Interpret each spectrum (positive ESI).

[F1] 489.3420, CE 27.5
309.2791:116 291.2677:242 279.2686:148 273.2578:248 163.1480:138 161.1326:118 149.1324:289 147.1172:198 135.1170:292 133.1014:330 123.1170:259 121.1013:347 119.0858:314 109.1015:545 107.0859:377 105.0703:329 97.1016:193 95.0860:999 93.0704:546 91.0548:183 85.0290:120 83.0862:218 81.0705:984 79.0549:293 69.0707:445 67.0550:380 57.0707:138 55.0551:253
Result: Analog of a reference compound (C=C1C(OC2OC(CO)C(O)C(O)C2O)CC2C(C)(C)C(O)CCC2(C)C1CCC(C)=CCO); mass difference +4.0313, +H4. So [M+H]+ of C26H48O8. The scaffold is a hypothesis.

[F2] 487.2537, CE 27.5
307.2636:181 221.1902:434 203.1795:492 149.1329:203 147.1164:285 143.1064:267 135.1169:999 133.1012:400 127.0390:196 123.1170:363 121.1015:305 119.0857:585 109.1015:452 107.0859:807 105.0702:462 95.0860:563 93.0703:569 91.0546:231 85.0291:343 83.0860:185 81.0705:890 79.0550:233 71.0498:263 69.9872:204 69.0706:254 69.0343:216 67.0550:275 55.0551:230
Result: The ion is C24H39O10+.

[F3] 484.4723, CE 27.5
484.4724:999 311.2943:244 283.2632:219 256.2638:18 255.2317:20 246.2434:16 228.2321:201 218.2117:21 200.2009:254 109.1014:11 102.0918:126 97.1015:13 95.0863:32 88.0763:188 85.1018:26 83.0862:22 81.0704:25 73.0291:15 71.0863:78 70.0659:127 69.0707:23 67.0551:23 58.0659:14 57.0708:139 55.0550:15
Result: The ion is C30H62NO3+.

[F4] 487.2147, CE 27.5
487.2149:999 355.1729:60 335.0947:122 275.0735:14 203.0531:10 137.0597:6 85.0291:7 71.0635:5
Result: Likely formula C21H36O11 ([M+Na]+, ion C21H36NaO11+).

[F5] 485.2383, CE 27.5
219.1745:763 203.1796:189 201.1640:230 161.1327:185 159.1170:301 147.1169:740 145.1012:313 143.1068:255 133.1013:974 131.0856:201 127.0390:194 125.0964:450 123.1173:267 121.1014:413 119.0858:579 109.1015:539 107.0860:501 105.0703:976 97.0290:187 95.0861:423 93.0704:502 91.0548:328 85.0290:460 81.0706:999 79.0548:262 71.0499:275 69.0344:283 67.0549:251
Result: The ion is C24H37O10+.

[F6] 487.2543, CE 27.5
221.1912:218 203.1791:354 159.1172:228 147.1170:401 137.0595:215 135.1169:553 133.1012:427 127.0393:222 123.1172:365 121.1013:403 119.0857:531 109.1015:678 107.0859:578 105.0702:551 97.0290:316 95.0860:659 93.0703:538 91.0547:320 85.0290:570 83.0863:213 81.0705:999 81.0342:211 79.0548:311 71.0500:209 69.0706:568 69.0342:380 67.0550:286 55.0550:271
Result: The ion is C24H39O10+.

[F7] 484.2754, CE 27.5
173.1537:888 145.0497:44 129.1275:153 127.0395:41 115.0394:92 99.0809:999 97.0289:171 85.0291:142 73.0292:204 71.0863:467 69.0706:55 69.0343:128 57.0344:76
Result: Likely formula C21H38O11 ([M+NH4]+, ion C21H42NO11+). Class: Fatty Acyls.

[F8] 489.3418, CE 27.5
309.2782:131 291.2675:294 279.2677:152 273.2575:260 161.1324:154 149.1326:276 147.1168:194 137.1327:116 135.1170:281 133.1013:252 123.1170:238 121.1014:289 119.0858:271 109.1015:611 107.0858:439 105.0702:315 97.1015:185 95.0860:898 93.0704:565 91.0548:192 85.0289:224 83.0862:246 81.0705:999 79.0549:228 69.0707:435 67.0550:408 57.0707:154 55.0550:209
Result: Likely formula C26H48O8 ([M+H]+, ion C26H49O8+).

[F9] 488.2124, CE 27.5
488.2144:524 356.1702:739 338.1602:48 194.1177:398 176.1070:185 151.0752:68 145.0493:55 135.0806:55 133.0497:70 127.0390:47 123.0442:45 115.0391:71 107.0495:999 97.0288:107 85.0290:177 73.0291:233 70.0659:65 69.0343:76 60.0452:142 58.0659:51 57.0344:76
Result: The ion is C22H34NO11+.

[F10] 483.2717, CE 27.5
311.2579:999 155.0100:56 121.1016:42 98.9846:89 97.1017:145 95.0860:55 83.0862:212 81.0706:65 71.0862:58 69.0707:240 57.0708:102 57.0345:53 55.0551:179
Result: Likely formula C22H43O9P ([M+H]+, ion C22H44O9P+). Class: Glycerophospholipids.

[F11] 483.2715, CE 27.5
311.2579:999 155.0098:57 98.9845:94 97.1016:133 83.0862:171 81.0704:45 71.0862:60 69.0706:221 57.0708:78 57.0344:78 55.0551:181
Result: Likely formula C22H43O9P ([M+H]+, ion C22H44O9P+). Class: Glycerophospholipids.

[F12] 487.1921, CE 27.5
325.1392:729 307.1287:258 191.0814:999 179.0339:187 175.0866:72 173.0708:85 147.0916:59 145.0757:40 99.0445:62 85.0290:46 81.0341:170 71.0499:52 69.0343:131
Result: The ion is C21H31N2O11+.

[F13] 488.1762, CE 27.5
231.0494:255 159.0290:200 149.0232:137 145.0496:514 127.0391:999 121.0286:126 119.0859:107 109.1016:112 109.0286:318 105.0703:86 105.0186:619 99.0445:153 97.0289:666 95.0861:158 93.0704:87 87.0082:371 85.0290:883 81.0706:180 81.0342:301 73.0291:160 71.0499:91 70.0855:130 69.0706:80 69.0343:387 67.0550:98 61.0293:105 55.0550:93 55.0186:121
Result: Likely formula C21H26O12 ([M+NH4]+, ion C21H30NO12+).

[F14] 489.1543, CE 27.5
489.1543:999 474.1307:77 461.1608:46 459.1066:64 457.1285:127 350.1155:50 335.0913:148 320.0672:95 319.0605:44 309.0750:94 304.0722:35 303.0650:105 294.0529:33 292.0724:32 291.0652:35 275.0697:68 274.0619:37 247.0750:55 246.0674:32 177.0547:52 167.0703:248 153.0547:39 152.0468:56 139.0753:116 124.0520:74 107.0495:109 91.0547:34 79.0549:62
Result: The ion is C28H25O8+.

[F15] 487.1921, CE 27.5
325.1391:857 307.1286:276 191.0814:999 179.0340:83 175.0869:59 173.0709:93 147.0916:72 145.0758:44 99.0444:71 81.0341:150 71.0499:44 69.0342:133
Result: The ion is C21H31N2O11+.

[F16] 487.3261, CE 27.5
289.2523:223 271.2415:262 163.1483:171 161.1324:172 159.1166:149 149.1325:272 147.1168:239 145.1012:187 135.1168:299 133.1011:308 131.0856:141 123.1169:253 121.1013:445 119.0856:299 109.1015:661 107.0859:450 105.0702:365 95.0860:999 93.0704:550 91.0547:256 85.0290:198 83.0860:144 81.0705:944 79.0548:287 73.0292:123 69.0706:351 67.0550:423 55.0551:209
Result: Best ion formula, uncertain: C26H47O8+.

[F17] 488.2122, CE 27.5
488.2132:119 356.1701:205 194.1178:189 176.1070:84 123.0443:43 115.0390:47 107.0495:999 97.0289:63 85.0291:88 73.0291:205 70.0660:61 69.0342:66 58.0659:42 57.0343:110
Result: The ion is C22H34NO11+.

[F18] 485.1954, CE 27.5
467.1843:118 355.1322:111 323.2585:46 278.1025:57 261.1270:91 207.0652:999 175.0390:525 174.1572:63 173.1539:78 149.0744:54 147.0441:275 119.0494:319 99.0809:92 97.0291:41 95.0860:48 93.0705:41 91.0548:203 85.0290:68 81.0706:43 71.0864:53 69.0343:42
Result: Likely formula C22H32N2O8S ([M+H]+, ion C22H33N2O8S+). Class: Cinnamic acids and derivatives.
Ranked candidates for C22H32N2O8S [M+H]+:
  COc1cc(C=CC(=O)SCCNC(=O)CCNC(=O)C(O)C(C)(C)CO)cc(OC)c1O (in silico) 0.21
  something else 0.79

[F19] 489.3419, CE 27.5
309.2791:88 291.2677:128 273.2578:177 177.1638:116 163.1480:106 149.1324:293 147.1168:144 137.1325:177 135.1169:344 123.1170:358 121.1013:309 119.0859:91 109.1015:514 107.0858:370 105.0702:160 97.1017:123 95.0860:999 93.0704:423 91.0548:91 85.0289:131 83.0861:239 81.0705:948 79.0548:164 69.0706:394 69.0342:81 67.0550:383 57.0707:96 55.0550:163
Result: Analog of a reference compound (C=C1C(OC2OC(CO)C(O)C(O)C2O)CC2C(C)(C)C(O)CCC2(C)C1CCC(C)=CCO); mass difference +4.0313, +H4. Formula C26H48O8, [M+H]+. The link is tentative.

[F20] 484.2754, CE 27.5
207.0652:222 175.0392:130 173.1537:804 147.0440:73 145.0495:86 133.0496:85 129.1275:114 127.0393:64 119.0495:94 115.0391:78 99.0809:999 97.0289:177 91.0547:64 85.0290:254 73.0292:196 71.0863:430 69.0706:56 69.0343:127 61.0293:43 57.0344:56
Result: Likely formula C21H38O11 ([M+NH4]+, ion C21H42NO11+). Class: Fatty Acyls.

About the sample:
Source given for the study: Lespedeza thunbergii subsp. Formosa
Mass spectrometer: Q Exactive
Title: Reference metabolome of Lespedeza thunbergii subsp. Formosa, several tissues, redundant spectra removed
